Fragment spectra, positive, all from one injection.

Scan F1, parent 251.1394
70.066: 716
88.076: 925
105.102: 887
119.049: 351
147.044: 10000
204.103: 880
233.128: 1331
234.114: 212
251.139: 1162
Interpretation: Ion C13H19N2O3+, likely [M+H]+ of C13H18N2O3; structure open. Class: Cinnamic acids and derivatives. RT 0.8 min.
Peak assignments: 251.139 = C13H19N2O3+ precursor; 233.128 = C13H17N2O2+ (loss of H2O); 204.103 = C12H14NO2+ (loss of CH5NO); 147.044 = C9H7O2+ (loss of C4H12N2O); 105.102 = C4H13N2O+ (loss of C9H6O2); 88.076 = C4H10NO+ (loss of C9H9NO2); 70.066 = C4H8N+ (loss of C9H11NO3)
Chance of each structure for C13H18N2O3 [M+H]+: 1-Coumaroyl-2-hydroxyputrescine, NCCC(O)CNC(=O)C=Cc1ccc(O)cc1 0.33; not listed 0.67

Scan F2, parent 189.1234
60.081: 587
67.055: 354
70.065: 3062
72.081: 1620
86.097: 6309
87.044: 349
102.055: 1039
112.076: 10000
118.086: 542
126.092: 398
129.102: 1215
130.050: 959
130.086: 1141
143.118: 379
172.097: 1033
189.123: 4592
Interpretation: Ion C8H17N2O3+, likely [M+H]+ of C8H16N2O3; structure open. Class: Carboxylic acids and derivatives. RT 0.5 min.
Peak assignments: 189.123 = C8H17N2O3+ precursor; 172.097 = C8H14NO3+ (loss of NH3); 130.086 = C6H12NO2+ (loss of C2H5NO); 130.050 = C5H8NO3+ (loss of C3H9N); 129.102 = C6H13N2O+ (loss of C2H4O2); 118.086 = C5H12NO2+ (loss of C3H5NO); 112.076 = C6H10NO+ (loss of C2H7NO2); 102.055 = C4H8NO2+ (loss of C4H9NO); 86.097 = C5H12N+ (loss of C3H5NO3); 72.081 = C4H10N+ (loss of C4H7NO3); 70.065 = C4H8N+ (loss of C4H9NO3); 60.081 = C3H10N+ (loss of C5H7NO3)

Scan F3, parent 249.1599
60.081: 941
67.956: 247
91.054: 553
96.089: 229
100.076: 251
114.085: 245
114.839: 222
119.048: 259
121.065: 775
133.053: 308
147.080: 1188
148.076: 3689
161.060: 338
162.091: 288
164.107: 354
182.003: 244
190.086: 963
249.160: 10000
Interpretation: The ion is C14H21N2O2+. RT 3.0 min.
Peak assignments: 249.160 = C14H21N2O2+ precursor; 190.086 = C11H12NO2+ (loss of C3H9N); 164.107 = C10H14NO+ (loss of C4H7NO); 162.091 = C10H12NO+ (loss of C4H9NO); 161.060 = C10H9O2+ (loss of C4H12N2); 148.076 = C9H10NO+ (loss of C5H11NO); 147.080 = C10H11O+ (loss of C4H10N2O); 121.065 = C8H9O+ (loss of C6H12N2O); 119.048 = C8H7O+ (loss of C6H14N2O); 100.076 = C5H10NO+ (loss of C9H11NO); 91.054 = C7H7+ (loss of C7H14N2O2); 60.081 = C3H10N+ (loss of C11H11NO2)
Chance of each structure for C14H21N2O2 [M]+: COc1ccc(C=CNC(=O)C[N+](C)(C)C)cc1 (in silico) 0.10; not listed 0.90

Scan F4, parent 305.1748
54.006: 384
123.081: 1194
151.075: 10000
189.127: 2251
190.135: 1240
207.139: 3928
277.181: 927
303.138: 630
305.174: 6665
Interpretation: The ion is C18H25O4+. RT 4.0 min.
Peak assignments: 305.174 = C18H25O4+ precursor; 277.181 = C17H25O3+ (loss of CO); 207.139 = C13H19O2+ (loss of C5H6O2); 190.135 = C13H18O+•; 189.127 = C13H17O+ (loss of C5H8O3); 151.075 = C9H11O2+ (loss of C9H14O2); 123.081 = C8H11O+ (loss of C10H14O3)

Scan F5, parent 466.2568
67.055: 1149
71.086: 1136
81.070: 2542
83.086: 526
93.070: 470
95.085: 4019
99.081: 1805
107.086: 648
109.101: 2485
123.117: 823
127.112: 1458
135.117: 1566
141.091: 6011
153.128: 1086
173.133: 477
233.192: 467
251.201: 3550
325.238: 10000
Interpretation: The ion is C21H41NO8P+. Class: Glycerophospholipids. RT 4.6 min.
Peak assignments: 325.238 = C19H33O4+ (loss of C2H8NO4P); 251.201 = C16H27O2+; 173.133 = C13H17+; 153.128 = C10H17O+; 141.091 = C8H13O2+; 135.117 = C10H15+; 127.112 = C8H15O+; 123.117 = C9H15+; 109.101 = C8H13+; 107.086 = C8H11+; 99.081 = C6H11O+; 95.085 = C7H11+; 93.070 = C7H9+; 83.086 = C6H11+; 81.070 = C6H9+; 71.086 = C5H11+; 67.055 = C5H7+

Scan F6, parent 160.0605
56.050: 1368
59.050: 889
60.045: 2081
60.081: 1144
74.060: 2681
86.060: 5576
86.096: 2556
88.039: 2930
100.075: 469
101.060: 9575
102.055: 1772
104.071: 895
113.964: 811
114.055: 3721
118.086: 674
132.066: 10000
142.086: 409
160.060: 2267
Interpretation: The ion is C6H10NO4+. May be an in-source fragment. RT 0.5 min.
Peak assignments: 160.060 = C6H10NO4+ precursor; 132.066 = C5H10NO3+ (loss of CO); 114.055 = C5H8NO2+ (loss of CH2O2); 104.071 = C4H10NO2+ (loss of C2O2); 102.055 = C4H8NO2+ (loss of C2H2O2); 101.060 = C5H9O2+ (loss of CHNO2); 88.039 = C3H6NO2+ (loss of C3H4O2); 86.060 = C4H8NO+ (loss of C2H2O3); 74.060 = C3H8NO+ (loss of C3H2O3); 60.081 = C3H10N+ (loss of C3O4); 60.045 = C2H6NO+ (loss of C4H4O3); 59.050 = C3H7O+ (loss of C3H3NO3); 56.050 = C3H6N+ (loss of C3H4O4)

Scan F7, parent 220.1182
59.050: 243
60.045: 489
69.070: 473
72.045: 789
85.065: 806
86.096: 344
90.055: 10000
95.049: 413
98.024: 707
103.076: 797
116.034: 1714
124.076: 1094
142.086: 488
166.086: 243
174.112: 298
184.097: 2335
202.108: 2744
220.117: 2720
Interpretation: pantothenic acid, C9H17NO5, [M+H]+, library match (level 2). SMILES CC(C)(CO)C(O)C(=O)NCCC(=O)O. Compound class: Organooxygen compounds. RT 0.5 min.
Peak assignments: 220.117 = C9H18NO5+ precursor; 202.108 = C9H16NO4+ (loss of H2O); 184.097 = C9H14NO3+ (loss of 2 H2O); 174.112 = C8H16NO3+ (loss of CH2O2); 166.086 = C9H12NO2+ (loss of 3 H2O); 142.086 = C7H12NO2+ (loss of C2H6O3); 124.076 = C7H10NO+ (loss of C2H8O4); 116.034 = C4H6NO3+ (piece *C(=O)NCCC(=O)O); 103.076 = C5H11O2+ (piece *C(O)C(C)(C)CO); 98.024 = C4H4NO2+ (loss of C5H14O3); 95.049 = C6H7O+ (loss of C3H11NO4); 90.055 = C3H8NO2+ (loss of C6H10O3); 86.096 = C5H12N+ (loss of C4H6O5); 85.065 = C5H9O+ (loss of C4H9NO4); 72.045 = C3H6NO+ (loss of C6H12O4); 69.070 = C5H9+ (loss of C4H9NO5); 59.050 = C3H7O+ (loss of C6H11NO4)

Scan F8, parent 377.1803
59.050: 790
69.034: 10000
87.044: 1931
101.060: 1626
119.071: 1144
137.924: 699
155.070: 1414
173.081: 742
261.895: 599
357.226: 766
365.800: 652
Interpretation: Ion C17H29O9+, likely [M+H]+ of C17H28O9; structure open. Class: Carboxylic acids and derivatives. RT 4.4 min.
Peak assignments: 173.081 = C8H13O4+; 155.070 = C8H11O3+; 119.071 = C5H11O3+; 101.060 = C5H9O2+; 87.044 = C4H7O2+; 69.034 = C4H5O+; 59.050 = C3H7O+
Chance of each structure for C17H28O9 [M+H]+: COC(=O)CC(C)OC(=O)CC(C)OC(=O)CC(C)OC(=O)CC(C)O (in silico) 0.15; COC(C)CC(=O)OC(C)CC(=O)OC(C)CC(=O)OC(C)CC(=O)O (in silico) 0.03; not listed 0.82

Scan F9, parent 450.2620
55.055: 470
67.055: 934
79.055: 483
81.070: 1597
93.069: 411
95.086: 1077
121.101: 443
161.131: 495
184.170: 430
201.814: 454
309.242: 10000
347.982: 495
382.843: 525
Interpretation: lysophosphatidylethanolamine; LPE 16:2; C21H40NO7P; [M+H]+. Double-bond position and branching are not determined. RT 4.6 min.
Peak assignments: 309.242 = C19H33O3+ (loss of C2H8NO4P); 184.170 = C11H22NO+; 121.101 = C9H13+; 95.086 = C7H11+; 93.069 = C7H9+; 81.070 = C6H9+; 79.055 = C6H7+; 67.055 = C5H7+; 55.055 = C4H7+

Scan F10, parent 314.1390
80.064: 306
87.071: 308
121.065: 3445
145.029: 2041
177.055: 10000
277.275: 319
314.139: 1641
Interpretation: The ion is C18H20NO4+. Class: Phenols. RT 3.5 min.
Peak assignments: 314.139 = C18H20NO4+ precursor; 177.055 = C10H9O3+ (loss of C8H11NO); 145.029 = C9H5O2+ (loss of C9H15NO2); 121.065 = C8H9O+ (loss of C10H11NO3)

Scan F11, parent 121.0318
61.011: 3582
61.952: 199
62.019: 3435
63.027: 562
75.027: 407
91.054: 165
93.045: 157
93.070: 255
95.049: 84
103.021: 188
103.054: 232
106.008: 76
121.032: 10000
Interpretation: Ion C4H9O2S+, likely [M+H]+ of C4H8O2S; structure open. Class: Carboxylic acids and derivatives. RT 0.4 min.
Peak assignments: 121.032 = C4H9O2S+ precursor; 103.021 = C4H7OS+ (loss of H2O); 75.027 = C3H7S+ (loss of CH2O2); 63.027 = C2H7S+ (loss of C2H2O2); 61.011 = C2H5S+ (loss of C2H4O2)

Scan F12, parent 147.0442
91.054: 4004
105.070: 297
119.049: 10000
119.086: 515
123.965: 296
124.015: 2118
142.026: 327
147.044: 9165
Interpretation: The ion is C9H7O2+. RT 2.6 min.
Peak assignments: 147.044 = C9H7O2+ precursor; 119.049 = C8H7O+ (loss of CO); 91.054 = C7H7+ (loss of C2O2)

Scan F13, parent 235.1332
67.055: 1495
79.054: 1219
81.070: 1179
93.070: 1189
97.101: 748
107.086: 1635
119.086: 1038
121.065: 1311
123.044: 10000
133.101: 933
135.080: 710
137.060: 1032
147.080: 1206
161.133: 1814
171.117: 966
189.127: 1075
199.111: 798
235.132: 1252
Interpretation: The ion is C14H19O3+. RT 4.1 min.
Peak assignments: 235.132 = C14H19O3+ precursor; 199.111 = C14H15O+ (loss of 2 H2O); 189.127 = C13H17O+ (loss of CH2O2); 171.117 = C13H15+ (loss of CH2O2 + H2O); 161.133 = C12H17+ (loss of C2H2O3); 147.080 = C10H11O+ (loss of C4H8O2); 137.060 = C8H9O2+ (loss of C6H10O); 135.080 = C9H11O+ (loss of C5H8O2); 133.101 = C10H13+ (loss of C4H6O3); 123.044 = C7H7O2+ (loss of C7H12O); 121.065 = C8H9O+ (loss of C6H10O2); 119.086 = C9H11+ (loss of C5H8O3); 107.086 = C8H11+ (loss of C6H8O3); 97.101 = C7H13+ (loss of C7H6O3); 93.070 = C7H9+ (loss of C7H10O3); 81.070 = C6H9+ (loss of C8H10O3); 79.054 = C6H7+ (loss of C8H12O3); 67.055 = C5H7+ (loss of C9H12O3)

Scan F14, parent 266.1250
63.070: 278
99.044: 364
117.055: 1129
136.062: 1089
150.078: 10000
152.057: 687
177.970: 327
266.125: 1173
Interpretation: Ion C11H16N5O3+, likely [M+H]+ of C11H15N5O3; structure open. RT 0.5 min.
Peak assignments: 266.125 = C11H16N5O3+ precursor; 152.057 = C5H6N5O+ (loss of C6H10O2); 150.078 = C6H8N5+ (loss of C5H8O3); 136.062 = C5H6N5+ (loss of C6H10O3); 117.055 = C5H9O3+ (loss of C6H7N5)
Chance of each structure for C11H15N5O3 [M+H]+: N6-Methyl-deoxyadenosine, CNc1ncnc2c1ncn2C1CC(O)C(CO)O1 0.22; not listed 0.78

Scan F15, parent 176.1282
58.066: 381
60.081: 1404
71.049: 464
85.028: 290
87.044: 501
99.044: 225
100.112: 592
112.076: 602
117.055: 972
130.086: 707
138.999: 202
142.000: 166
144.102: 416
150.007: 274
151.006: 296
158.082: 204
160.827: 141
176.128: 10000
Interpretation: The ion is C8H18NO3+. RT 0.4 min.
Peak assignments: 176.128 = C8H18NO3+ precursor; 144.102 = C7H14NO2+ (loss of CH4O); 130.086 = C6H12NO2+ (loss of C2H6O); 117.055 = C5H9O3+ (loss of C3H9N); 112.076 = C6H10NO+ (loss of C2H8O2); 100.112 = C6H14N+ (loss of C2H4O3); 99.044 = C5H7O2+ (loss of C3H11NO); 87.044 = C4H7O2+ (loss of C4H11NO); 85.028 = C4H5O2+ (loss of C4H13NO); 71.049 = C4H7O+ (loss of C4H11NO2); 60.081 = C3H10N+ (loss of C5H8O3); 58.066 = C3H8N+ (loss of C5H10O3)

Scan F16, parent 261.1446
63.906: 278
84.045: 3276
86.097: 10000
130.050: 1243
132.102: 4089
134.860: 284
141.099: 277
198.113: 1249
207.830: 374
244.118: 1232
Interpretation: gamma-Glutamylleucine, C11H20N2O5, [M+H]+, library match (level 2). SMILES C(=O)(CCC(N)C(=O)O)NC(CC(C)C)C(=O)O Stereochemistry is not determined. RT 0.8 min.
Peak assignments: 244.118 = C11H18NO5+ (loss of NH3); 198.113 = C10H16NO3+ (loss of CH5NO2); 132.102 = C6H14NO2+ (loss of C5H7NO3); 130.050 = C5H8NO3+ (loss of C6H13NO2); 86.097 = C5H12N+ (loss of C6H9NO5); 84.045 = C4H6NO+ (loss of C7H15NO4)

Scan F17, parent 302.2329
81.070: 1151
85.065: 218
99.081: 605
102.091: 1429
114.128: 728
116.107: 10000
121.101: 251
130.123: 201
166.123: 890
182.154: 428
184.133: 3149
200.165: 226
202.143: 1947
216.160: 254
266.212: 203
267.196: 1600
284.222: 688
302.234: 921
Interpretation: The ion is C16H32NO4+. RT 3.5 min.
Peak assignments: 302.234 = C16H32NO4+ precursor; 284.222 = C16H30NO3+ (loss of H2O); 267.196 = C16H27O3+ (loss of H2O + NH3); 202.143 = C10H20NO3+ (loss of C6H12O); 184.133 = C10H18NO2+ (loss of C6H14O2); 182.154 = C11H20NO+ (loss of C5H12O3); 166.123 = C10H16NO+ (loss of C6H16O3); 116.107 = C6H14NO+ (loss of C10H18O3); 114.128 = C7H16N+ (loss of C9H16O4); 102.091 = C5H12NO+; 99.081 = C6H11O+; 81.070 = C6H9+

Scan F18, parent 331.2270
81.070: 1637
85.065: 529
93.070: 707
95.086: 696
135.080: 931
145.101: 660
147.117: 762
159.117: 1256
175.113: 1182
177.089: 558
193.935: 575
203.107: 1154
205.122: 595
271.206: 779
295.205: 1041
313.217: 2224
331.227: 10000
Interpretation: The ion is C21H31O3+. RT 4.6 min.
Peak assignments: 331.227 = C21H31O3+ precursor; 313.217 = C21H29O2+ (loss of H2O); 295.205 = C21H27O+ (loss of 2 H2O); 271.206 = C19H27O+ (loss of C2H4O2); 205.122 = C13H17O2+ (loss of C8H14O); 203.107 = C13H15O2+ (loss of C8H16O); 175.113 = C12H15O+ (loss of C9H16O2); 159.117 = C12H15+ (loss of C9H16O3); 147.117 = C11H15+ (loss of C10H16O3); 145.101 = C11H13+ (loss of C10H18O3); 135.080 = C9H11O+ (loss of C12H20O2); 95.086 = C7H11+; 93.070 = C7H9+; 85.065 = C5H9O+; 81.070 = C6H9+

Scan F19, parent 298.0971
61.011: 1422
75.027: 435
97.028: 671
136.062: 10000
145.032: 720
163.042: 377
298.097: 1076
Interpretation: Level 2: 5'-methylthioadenosine | C11H15N5O3S | [M+H]+ | CSCC1OC(n2cnc3c(N)ncnc32)C(O)C1O. RT 0.9 min.
Peak assignments: 298.097 = C11H16N5O3S+ precursor; 163.042 = C6H11O3S+ (piece *C1OC(CSC)C(O)C1O); 145.032 = C6H9O2S+ (loss of C5H7N5O); 136.062 = C5H6N5+ protonated adenine; 97.028 = C5H5O2+; 75.027 = C3H7S+; 61.011 = C2H5S+

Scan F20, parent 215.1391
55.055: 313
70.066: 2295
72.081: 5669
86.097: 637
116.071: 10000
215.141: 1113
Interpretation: Neutral formula C10H18N2O3 ([M+H]+); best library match Valylproline, SMILES CC(C)C(N)C(=O)N1CCCC1C(=O)O. No standard was run, so an isomer is possible. Class: Organic acids and derivatives > Carboxylic acids and derivatives. RT 0.5 min.
Peak assignments: 215.141 = C10H19N2O3+ precursor; 116.071 = C5H10NO2+ (piece *N1CCCC1C(=O)O); 86.097 = C5H12N+ (loss of C5H7NO3); 72.081 = C4H10N+ valine immonium; 70.066 = C4H8N+ pyrrolinium (proline/pyrrolidine immonium); 55.055 = C4H7+ (loss of C6H12N2O3)

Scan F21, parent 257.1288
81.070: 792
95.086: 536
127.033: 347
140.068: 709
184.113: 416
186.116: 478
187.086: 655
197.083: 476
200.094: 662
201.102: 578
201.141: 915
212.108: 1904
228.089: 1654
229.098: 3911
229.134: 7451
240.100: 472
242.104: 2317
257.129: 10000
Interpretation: The ion is C15H17N2O2+. RT 4.3 min.
Peak assignments: 257.129 = C15H17N2O2+ precursor; 242.104 = C14H14N2O2+•; 229.134 = C14H17N2O+ (loss of CO); 228.089 = C13H12N2O2+•; 212.108 = C14H14NO+ (loss of CH3NO); 201.102 = C12H13N2O+ (loss of C3H4O); 187.086 = C11H11N2O+ (loss of C4H6O); 184.113 = C13H14N+ (loss of C2H3NO2); 95.086 = C7H11+ (loss of C8H6N2O2); 81.070 = C6H9+ (loss of C9H8N2O2)

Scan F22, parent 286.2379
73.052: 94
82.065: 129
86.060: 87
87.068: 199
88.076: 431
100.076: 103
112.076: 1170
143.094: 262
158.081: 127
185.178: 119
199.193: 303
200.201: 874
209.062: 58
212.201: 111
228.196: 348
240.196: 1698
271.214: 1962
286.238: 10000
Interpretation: Best ion formula, uncertain: C16H32NO3+. RT 4.5 min.
Peak assignments: 286.238 = C16H32NO3+ precursor; 240.196 = C14H26NO2+ (loss of C2H6O); 228.196 = C13H26NO2+ (loss of C3H6O); 212.201 = C13H26NO+ (loss of C3H6O2); 200.201 = C12H26NO+ (loss of C4H6O2); 158.081 = C7H12NO3+ (loss of C9H20); 112.076 = C6H10NO+ (loss of C10H22O2); 100.076 = C5H10NO+ (loss of C11H22O2); 88.076 = C4H10NO+ (loss of C12H22O2); 86.060 = C4H8NO+; 82.065 = C5H8N+

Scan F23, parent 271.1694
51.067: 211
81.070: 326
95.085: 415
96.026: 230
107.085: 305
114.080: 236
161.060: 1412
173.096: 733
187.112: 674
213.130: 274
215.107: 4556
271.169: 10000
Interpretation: The ion is C18H23O2+. RT 4.8 min.
Peak assignments: 271.169 = C18H23O2+ precursor; 215.107 = C14H15O2+ (loss of C4H8); 187.112 = C13H15O+ (loss of C5H8O); 173.096 = C12H13O+ (loss of C6H10O); 161.060 = C10H9O2+ (loss of C8H14); 107.085 = C8H11+ (loss of C10H12O2); 95.085 = C7H11+ (loss of C11H12O2); 81.070 = C6H9+ (loss of C12H14O2)

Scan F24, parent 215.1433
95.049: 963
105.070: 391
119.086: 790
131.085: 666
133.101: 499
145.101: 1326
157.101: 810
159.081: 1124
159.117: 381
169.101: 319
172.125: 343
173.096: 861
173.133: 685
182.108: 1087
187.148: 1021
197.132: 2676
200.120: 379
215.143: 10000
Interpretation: The ion is C15H19O+. Class: Prenol lipids. RT 4.7 min.
Peak assignments: 215.143 = C15H19O+ precursor; 200.120 = C14H16O+•; 197.132 = C15H17+ (loss of H2O); 187.148 = C14H19+ (loss of CO); 182.108 = C14H14+•; 173.133 = C13H17+ (loss of C2H2O); 173.096 = C12H13O+ (loss of C3H6); 172.125 = C13H16+•; 169.101 = C13H13+ (loss of C2H6O); 159.117 = C12H15+ (loss of C3H4O); 159.081 = C11H11O+ (loss of C4H8); 157.101 = C12H13+ (loss of C3H6O); 145.101 = C11H13+ (loss of C4H6O); 133.101 = C10H13+ (loss of C5H6O); 131.085 = C10H11+ (loss of C5H8O); 119.086 = C9H11+ (loss of C6H8O); 105.070 = C8H9+ (loss of C7H10O); 95.049 = C6H7O+ (loss of C9H12)

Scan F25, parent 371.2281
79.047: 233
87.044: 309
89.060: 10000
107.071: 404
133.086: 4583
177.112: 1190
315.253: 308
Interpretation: Best structure, with high confidence: Octaethylene glycol, OCCOCCOCCOCCOCCOCCOCCOCCO (C16H34O9, [M+H]+). Class: Organooxygen compounds. RT 2.5 min.
Peak assignments: 177.112 = C8H17O4+ (piece *CCOCCOCCOCCO); 133.086 = C6H13O3+ (piece *CCOCCOCCO); 107.071 = C4H11O3+ (piece *OCCOCCO); 89.060 = C4H9O2+ (piece *CCOCCO)
Chance of each structure for C16H34O9 [M+H]+: Octaethylene glycol, OCCOCCOCCOCCOCCOCCOCCOCCO 0.92; not listed 0.08

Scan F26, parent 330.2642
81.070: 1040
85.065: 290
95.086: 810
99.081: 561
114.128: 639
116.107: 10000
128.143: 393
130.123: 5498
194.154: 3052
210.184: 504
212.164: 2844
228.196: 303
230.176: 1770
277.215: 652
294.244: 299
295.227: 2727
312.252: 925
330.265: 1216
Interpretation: The ion is C18H36NO4+. RT 4.1 min.
Peak assignments: 330.265 = C18H36NO4+ precursor; 295.227 = C18H31O3+ (loss of H2O + NH3); 230.176 = C12H24NO3+ (loss of C6H12O); 212.164 = C12H22NO2+ (loss of C6H14O2); 130.123 = C7H16NO+; 116.107 = C6H14NO+; 114.128 = C7H16N+; 99.081 = C6H11O+; 95.086 = C7H11+; 81.070 = C6H9+

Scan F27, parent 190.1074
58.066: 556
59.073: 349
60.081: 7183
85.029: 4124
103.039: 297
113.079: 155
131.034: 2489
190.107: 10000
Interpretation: The ion is C8H16NO4+. RT 0.4 min.
Peak assignments: 190.107 = C8H16NO4+ precursor; 131.034 = C5H7O4+ (loss of C3H9N); 103.039 = C4H7O3+ (loss of C4H9NO); 85.029 = C4H5O2+ (loss of C4H11NO2); 60.081 = C3H10N+ (loss of C5H6O4); 58.066 = C3H8N+ (loss of C5H8O4)

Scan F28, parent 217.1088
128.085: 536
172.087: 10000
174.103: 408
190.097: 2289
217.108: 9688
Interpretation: Ion C11H13N4O+, likely [M+H]+ of C11H12N4O; structure open. RT 3.4 min.
Peak assignments: 217.108 = C11H13N4O+ precursor; 190.097 = C10H12N3O+ (loss of HCN); 174.103 = C10H12N3+ (loss of HNCO); 172.087 = C10H10N3+ (loss of CH3NO)

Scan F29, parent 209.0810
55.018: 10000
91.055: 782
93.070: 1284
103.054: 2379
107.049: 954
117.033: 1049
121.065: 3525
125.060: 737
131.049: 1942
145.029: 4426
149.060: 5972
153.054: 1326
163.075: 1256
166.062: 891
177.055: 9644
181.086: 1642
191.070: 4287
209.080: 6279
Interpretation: Neutral formula C11H12O4 ([M+H]+); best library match Sinapaldehyde, SMILES COc1cc(C=CC=O)cc(OC)c1O. RT 3.2 min.
Peak assignments: 209.080 = C11H13O4+ precursor; 191.070 = C11H11O3+ (loss of H2O); 177.055 = C10H9O3+ feruloyl acylium; 153.054 = C8H9O3+ (piece *c1cc(OC)c(O)c(OC)c1); 149.060 = C9H9O2+ (loss of C2H4O2); 145.029 = C9H5O2+ (loss of C2H8O2); 131.049 = C9H7O+ (loss of C2H6O3); 121.065 = C8H9O+ (loss of C3H4O3); 117.033 = C8H5O+ (loss of C3H8O3); 107.049 = C7H7O+ (loss of C4H6O3); 103.054 = C8H7+ (loss of C3H6O4); 93.070 = C7H9+ (loss of C4H4O4); 91.055 = C7H7+ benzyl/tropylium; 55.018 = C3H3O+ (loss of C8H10O3)

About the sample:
Source given for the study: environmental samples
MS platform: Q Exactive
Preparation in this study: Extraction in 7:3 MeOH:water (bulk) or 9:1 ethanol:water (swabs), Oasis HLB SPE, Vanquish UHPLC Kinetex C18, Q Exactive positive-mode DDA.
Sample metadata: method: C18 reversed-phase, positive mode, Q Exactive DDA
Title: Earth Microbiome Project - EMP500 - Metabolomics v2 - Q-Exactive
